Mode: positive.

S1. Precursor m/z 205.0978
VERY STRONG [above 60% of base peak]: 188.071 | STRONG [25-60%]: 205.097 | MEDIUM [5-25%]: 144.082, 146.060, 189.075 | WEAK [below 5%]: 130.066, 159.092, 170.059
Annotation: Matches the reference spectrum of Tryptophan. Formula C11H12N2O2, ion [M+H]+, structure NC(Cc1c[nH]c2ccccc12)C(=O)O. Ambiguous: O=C(O)CNCc1c[nH]c2ccccc12 fits too. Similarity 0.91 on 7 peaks. Elutes at 1.3 min.
Annotated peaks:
- 205.097: precursor
- 188.071: C11H10NO2+ (NH3 lost)
- 170.059: C11H8NO+ (H2O + NH3 lost)
- 159.092: C10H11N2+ (CH2O2 lost)
- 146.060: C9H8NO+ (C2H5NO lost)
- 144.082: C10H10N+ (CH3NO2 lost)

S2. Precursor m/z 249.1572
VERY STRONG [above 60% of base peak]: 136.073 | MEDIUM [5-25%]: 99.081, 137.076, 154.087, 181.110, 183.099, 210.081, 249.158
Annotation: The ion is C12H22N2NaO2+. (p = 0.98). Elutes at 1.4 min.
Annotated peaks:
- 249.158: precursor
- 154.087: C8H12NO2+ (C4H10NNa lost)
- 136.073: C6H11NNaO+ (C6H11NO lost)
- 99.081: C6H11O+ (C6H11N2NaO lost)

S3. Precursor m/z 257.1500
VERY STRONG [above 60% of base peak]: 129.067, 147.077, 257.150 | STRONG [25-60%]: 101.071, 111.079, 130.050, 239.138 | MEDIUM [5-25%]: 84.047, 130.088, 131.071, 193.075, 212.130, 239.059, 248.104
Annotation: The ion is C12H21N2O4+. Likely class: Carboxylic acids and derivatives. (p = 0.98). Elutes at 2.0 min.
Annotated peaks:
- 257.150: precursor
- 239.138: C12H19N2O3+ (H2O lost)
- 212.130: C11H18NO3+ (CH3NO lost)
- 147.077: C5H11N2O3+ (C7H10O lost)
- 130.050: C5H8NO3+ (C7H13NO lost)
- 129.067: C5H9N2O2+ (C7H12O2 lost)
- 111.079: C7H11O+ (C5H10N2O3 lost)
- 101.071: C4H9N2O+ (C8H12O3 lost)

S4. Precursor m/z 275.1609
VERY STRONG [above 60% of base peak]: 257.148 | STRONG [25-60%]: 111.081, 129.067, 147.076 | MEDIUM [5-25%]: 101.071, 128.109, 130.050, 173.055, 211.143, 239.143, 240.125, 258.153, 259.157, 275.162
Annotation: The ion is C12H23N2O5+. Likely class: Carboxylic acids and derivatives. (p = 0.99). Elutes at 2.0 min.
Annotated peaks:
- 275.162: precursor
- 257.148: C12H21N2O4+ (H2O lost)
- 240.125: C12H18NO4+ (H2O + NH3 lost)
- 211.143: C11H19N2O2+ (CH2O2 + H2O lost)
- 173.055: C6H9N2O4+ (C6H14O lost)
- 147.076: C5H11N2O3+ (C7H12O2 lost)
- 130.050: C5H8NO3+ (C7H15NO2 lost)
- 129.067: C5H9N2O2+ (C7H14O3 lost)
- 128.109: C7H14NO+ (C5H9NO4 lost)
- 111.081: C7H11O+ (C5H12N2O4 lost)
- 101.071: C4H9N2O+ (C8H14O4 lost)

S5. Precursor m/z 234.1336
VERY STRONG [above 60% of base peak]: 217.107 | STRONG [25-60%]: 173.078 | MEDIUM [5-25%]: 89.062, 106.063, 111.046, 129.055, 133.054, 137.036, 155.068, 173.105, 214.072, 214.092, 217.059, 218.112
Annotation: The ion is C10H20NO5+. (p = 0.95). Elutes at 2.7 min.
Structure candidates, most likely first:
- Lactone G (AA-DEG), O=C1CCCCC(=O)OCCOCCO1 as [M+NH4]+ (0.21)
- Hopantenic acid, CC(C)(CO)C(O)C(=O)NCCCC(=O)O as [M+H]+ (0.06)
- something else (0.73)
Annotated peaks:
- 217.107: C10H17O5+ (NH3 lost)
- 129.055: C6H9O3+ (C4H11NO2 lost)
- 111.046: C6H7O2+ (C4H13NO3 lost)

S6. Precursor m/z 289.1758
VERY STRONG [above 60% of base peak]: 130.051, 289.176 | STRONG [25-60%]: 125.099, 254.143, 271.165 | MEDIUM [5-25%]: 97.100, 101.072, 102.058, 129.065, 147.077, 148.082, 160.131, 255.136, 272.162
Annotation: Ion C13H25N2O5+, likely [M+H]+ of C13H24N2O5; structure open. (p = 0.94). Elutes at 2.8 min.
Structure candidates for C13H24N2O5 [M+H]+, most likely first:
- 5-amino-2-(3-hydroxyoctanoylamino)-5-oxopentanoic acid, CCCCCC(O)CC(=O)NC(CCC(N)=O)C(=O)O (in silico) (0.18)
- CCCCC(C)(O)CC(=O)NC(CCC(N)=O)C(=O)O (0.06)
- something else (0.76)
Annotated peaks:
- 289.176: precursor
- 271.165: C13H23N2O4+ (H2O lost)
- 255.136: C12H19N2O4+ (CH6O lost)
- 147.077: C5H11N2O3+ (C8H14O2 lost)
- 130.051: C5H8NO3+ (C8H17NO2 lost)
- 129.065: C5H9N2O2+ (C8H16O3 lost)
- 101.072: C4H9N2O+ (C9H16O4 lost)
- 97.100: C7H13+ (C6H12N2O5 lost)

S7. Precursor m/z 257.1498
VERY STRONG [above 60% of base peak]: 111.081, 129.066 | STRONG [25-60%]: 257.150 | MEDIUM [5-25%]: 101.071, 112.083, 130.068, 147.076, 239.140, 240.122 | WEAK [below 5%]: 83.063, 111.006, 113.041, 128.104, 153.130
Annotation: The ion is C12H21N2O4+. Likely class: Carboxylic acids and derivatives. (p = 1.00). Elutes at 2.8 min.
Annotated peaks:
- 257.150: precursor
- 240.122: C12H18NO4+ (NH3 lost)
- 239.140: C12H19N2O3+ (H2O lost)
- 147.076: C5H11N2O3+ (C7H10O lost)
- 129.066: C5H9N2O2+ (C7H12O2 lost)
- 111.081: C7H11O+ (C5H10N2O3 lost)
- 101.071: C4H9N2O+ (C8H12O3 lost)

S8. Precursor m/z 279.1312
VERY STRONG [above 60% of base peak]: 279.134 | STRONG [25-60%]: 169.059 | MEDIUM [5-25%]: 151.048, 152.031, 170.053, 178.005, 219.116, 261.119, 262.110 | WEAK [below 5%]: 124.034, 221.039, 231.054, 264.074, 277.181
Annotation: Ion C12H20N2NaO4+, likely [M+Na]+ of C12H20N2O4; structure open. Likely class: Carboxylic acids and derivatives. Another ion of the same compound would help confirm this. (p = 0.92). Elutes at 2.8 min.
Annotated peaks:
- 279.134: precursor
- 261.119: C12H18N2NaO3+ (H2O lost)
- 152.031: C5H7NNaO3+ (C7H13NO lost)
- 151.048: C5H8N2NaO2+ (C7H12O2 lost)

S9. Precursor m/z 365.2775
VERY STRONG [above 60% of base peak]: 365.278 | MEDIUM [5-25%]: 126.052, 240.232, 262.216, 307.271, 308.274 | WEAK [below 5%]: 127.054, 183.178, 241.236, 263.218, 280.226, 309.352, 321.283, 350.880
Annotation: [M+Na]+ of C19H38N2O3: Lauramidopropyl betaine, CCCCCCCCCCCC(=O)NCCC[N+](C)(C)CC(=O)[O-], or an isomer much like it. (p = 0.93). Elutes at 4.6 min.
Structure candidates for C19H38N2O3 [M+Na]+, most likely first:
- Lauramidopropyl betaine, CCCCCCCCCCCC(=O)NCCC[N+](C)(C)CC(=O)[O-] (0.93)
- something else (0.07)
Annotated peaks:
- 365.278: precursor
- 240.232: C15H30NO+ (C4H8NNaO2 lost)
- 126.052: C4H9NNaO2+

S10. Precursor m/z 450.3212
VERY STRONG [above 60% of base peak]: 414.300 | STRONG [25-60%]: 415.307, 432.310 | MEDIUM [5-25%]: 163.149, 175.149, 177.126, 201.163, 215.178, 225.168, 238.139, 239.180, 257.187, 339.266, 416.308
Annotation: [M+H]+ of C26H43NO5: Glycoursodeoxycholic acid, CC(CCC(=O)NCC(=O)O)C1CCC2C3C(O)CC4CC(O)CCC4(C)C3CCC12C, or an isomer much like it. Likely class: Steroids and steroid derivatives. (p = 0.97). Elutes at 4.7 min.
Structure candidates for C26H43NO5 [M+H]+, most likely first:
- Glycoursodeoxycholic acid, CC(CCC(=O)NCC(=O)O)C1CCC2C3C(O)CC4CC(O)CCC4(C)C3CCC12C (0.16)
- glycodeoxycholic acid, CC(CCC(=O)NCC(=O)O)C1CCC2C3CCC4CC(O)CCC4(C)C3CC(O)C12C (0.13)
- Glycohyodeoxycholic acid, CC(CCC(=O)NCC(=O)O)C1CCC2C3CC(O)C4CC(O)CCC4(C)C3CCC12C (0.09)
- something else (0.62)
Annotated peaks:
- 432.310: C26H42NO4+ (H2O lost)
- 414.300: C26H40NO3+ (2 H2O lost)
- 339.266: C24H35O+ (C2H9NO4 lost)
- 239.180: C18H23+
- 215.178: C16H23+
- 201.163: C15H21+
- 177.126: C12H17O+
- 175.149: C13H19+
- 163.149: C12H19+

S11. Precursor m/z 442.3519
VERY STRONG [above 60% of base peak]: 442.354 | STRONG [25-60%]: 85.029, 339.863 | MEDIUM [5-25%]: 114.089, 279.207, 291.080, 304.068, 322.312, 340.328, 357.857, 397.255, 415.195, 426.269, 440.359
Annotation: [M+H]+ of CAR 18:1;O, C25H47NO5 (rule-based lipid annotation). The places of the oxygens and of any double bond are not determined. Elutes at 5.0 min.
Annotated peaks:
- 442.354: precursor
- 322.312: C21H40NO+ (C4H8O4 lost)
- 85.029: C4H5O2+

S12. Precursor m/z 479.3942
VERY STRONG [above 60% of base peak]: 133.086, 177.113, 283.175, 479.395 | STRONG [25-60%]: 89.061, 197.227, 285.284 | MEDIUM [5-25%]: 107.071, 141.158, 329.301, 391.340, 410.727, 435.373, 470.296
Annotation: Ion C26H55O7+, likely [M+H]+ of C26H54O7; structure open. (p = 0.93). Elutes at 7.4 min.
Structure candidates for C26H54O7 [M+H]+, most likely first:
- 3,6,9,12,15,18-Hexaoxadotriacontan-1-ol, CCCCCCCCCCCCCCOCCOCCOCCOCCOCCOCCO (0.47)
- something else (0.53)
Annotated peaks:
- 479.395: precursor
- 435.373: C24H51O6+ (C2H4O lost)
- 391.340: C22H47O5+ (C4H8O2 lost)
- 329.301: C20H41O3+ (C6H14O4 lost)
- 283.175: C12H27O7+ (C14H28 lost)
- 197.227: C14H29+
- 107.071: C4H11O3+

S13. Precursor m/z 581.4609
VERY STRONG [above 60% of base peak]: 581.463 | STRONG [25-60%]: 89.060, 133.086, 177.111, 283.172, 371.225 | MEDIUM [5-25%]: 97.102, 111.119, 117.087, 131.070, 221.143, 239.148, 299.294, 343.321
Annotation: Ion C31H65O9+, likely [M+H]+ of C31H64O9; structure open. (p = 0.91). Elutes at 7.6 min.
Structure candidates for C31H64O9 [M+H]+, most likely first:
- CCCCCCCCCCCCCCCOCCOCCOCCOCCOCCOCCOCCOCCO (0.28)
- something else (0.72)
Annotated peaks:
- 581.463: precursor
- 371.225: C16H35O9+
- 343.321: C21H43O3+
- 299.294: C19H39O2+
- 239.148: C10H23O6+
- 131.070: C6H11O3+
- 111.119: C8H15+
- 97.102: C7H13+

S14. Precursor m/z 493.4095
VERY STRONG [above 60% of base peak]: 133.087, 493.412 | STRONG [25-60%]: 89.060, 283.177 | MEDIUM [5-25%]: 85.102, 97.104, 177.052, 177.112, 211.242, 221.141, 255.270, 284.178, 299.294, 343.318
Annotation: Ion C27H57O7+, likely [M+H]+ of C27H56O7; structure open. (p = 0.94). Elutes at 7.7 min.
Structure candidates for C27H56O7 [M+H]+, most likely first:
- CCCCCCCCCCCCCCCOCCOCCOCCOCCOCCOCCO (0.45)
- CC(C)CCCC(C)CCCC(C)CCOCCOCCOCCOCCOCCOCCO (0.04)
- something else (0.51)
Annotated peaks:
- 493.412: precursor
- 343.318: C21H43O3+ (C6H14O4 lost)
- 299.294: C19H39O2+ (C8H18O5 lost)
- 283.177: C12H27O7+
- 255.270: C17H35O+
- 211.242: C15H31+
- 85.102: C6H13+

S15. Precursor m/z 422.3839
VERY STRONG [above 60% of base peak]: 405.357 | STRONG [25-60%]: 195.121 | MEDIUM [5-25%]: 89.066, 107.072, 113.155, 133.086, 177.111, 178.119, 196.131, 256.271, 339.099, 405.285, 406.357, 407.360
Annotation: Ion C23H52NO5+, likely [M+NH4]+ of C23H48O5; structure open. (p = 0.92). Elutes at 7.7 min.
Structure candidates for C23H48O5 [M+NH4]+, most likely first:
- 2-[2-[2-(2-pentadecoxyethoxy)ethoxy]ethoxy]ethanol, CCCCCCCCCCCCCCCOCCOCCOCCOCCO (0.46)
- CC(C)CCCC(C)CCCC(C)CCOCCOCCOCCOCCO (0.03)
- something else (0.51)
Annotated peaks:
- 405.357: C23H49O5+ (NH3 lost)
- 195.121: C8H19O5+

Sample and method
Source: Homo sapiens
Instrument: maXis
Sample metadata: material: skin swab, armpit; time: Week 7; clinical group: healthy; method: reverse phase C18, positive ESI, Maxis Impact II
Project: Lululemon clothes study
Accession: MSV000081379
